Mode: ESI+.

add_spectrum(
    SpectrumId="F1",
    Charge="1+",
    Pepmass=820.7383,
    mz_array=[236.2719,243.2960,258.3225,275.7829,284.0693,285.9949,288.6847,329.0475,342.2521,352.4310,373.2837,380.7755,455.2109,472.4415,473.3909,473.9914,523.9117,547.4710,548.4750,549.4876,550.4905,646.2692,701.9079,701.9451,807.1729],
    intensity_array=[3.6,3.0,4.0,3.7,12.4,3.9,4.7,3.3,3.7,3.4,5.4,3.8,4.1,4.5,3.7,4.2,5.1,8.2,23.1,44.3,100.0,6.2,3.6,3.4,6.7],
    ann=["","","","","","","","","","","","","","","","","","C35H63O4+","","C35H65O4+","","","","",""]
)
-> Level 3: TG 48:2 | C51H94O6 | [M+NH4]+. Elutes at 2253 s.

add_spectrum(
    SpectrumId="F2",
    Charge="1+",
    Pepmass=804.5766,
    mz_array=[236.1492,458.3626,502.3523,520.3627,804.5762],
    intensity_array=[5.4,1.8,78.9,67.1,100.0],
    ann=["C10H22NO5+","","C30H48NO5+","C30H50NO6+","C50H78NO7+ precursor"]
)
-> Ion C50H78NO7+, likely [M+H]+ of C50H77NO7; structure open. (p = 0.95). Elutes at 2273 s.

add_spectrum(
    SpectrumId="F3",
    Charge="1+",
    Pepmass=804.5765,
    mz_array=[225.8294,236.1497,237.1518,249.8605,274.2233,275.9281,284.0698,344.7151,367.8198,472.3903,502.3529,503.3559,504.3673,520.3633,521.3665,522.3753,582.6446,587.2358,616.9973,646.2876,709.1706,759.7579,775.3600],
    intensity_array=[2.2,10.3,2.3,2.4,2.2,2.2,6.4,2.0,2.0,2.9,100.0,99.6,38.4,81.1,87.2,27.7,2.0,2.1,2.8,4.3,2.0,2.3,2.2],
    ann=["","C10H22NO5+","","","","","","","","","C30H48NO5+","","C30H50NO5+","C30H50NO6+","","","","","","","","",""]
)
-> Ion C50H78NO7+, likely [M+H]+ of C50H77NO7; structure open. (p = 0.91). Elutes at 2264 s.

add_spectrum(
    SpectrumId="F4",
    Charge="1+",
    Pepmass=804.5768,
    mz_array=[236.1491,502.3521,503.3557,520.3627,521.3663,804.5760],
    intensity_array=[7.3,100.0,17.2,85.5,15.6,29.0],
    ann=["C10H22NO5+","C30H48NO5+","","C30H50NO6+","","C50H78NO7+ precursor"]
)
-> Ion C50H78NO7+, likely [M+H]+ of C50H77NO7; structure open. (p = 0.97). Elutes at 2276 s.

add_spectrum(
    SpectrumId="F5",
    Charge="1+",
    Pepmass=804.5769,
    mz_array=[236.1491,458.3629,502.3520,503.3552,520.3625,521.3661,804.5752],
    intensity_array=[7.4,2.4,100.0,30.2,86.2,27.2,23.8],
    ann=["C10H22NO5+","","C30H48NO5+","","C30H50NO6+","","C50H78NO7+ precursor"]
)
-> Ion C50H78NO7+, likely [M+H]+ of C50H77NO7; structure open. (p = 0.97). Elutes at 2278 s.

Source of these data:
Species: Chlorella sorokiniana
MS platform: LTQ Orbitrap
Study design: Chlorella sorokiniana cultures were extracted with different organic solvents to compare the metabolites recovered. The design compares extraction solvents with two replicate extractions each.
Extract: butanol
Material: culture
Project: Thesis - Chapter 3: Extraction Solvent
Keywords: Microalgae
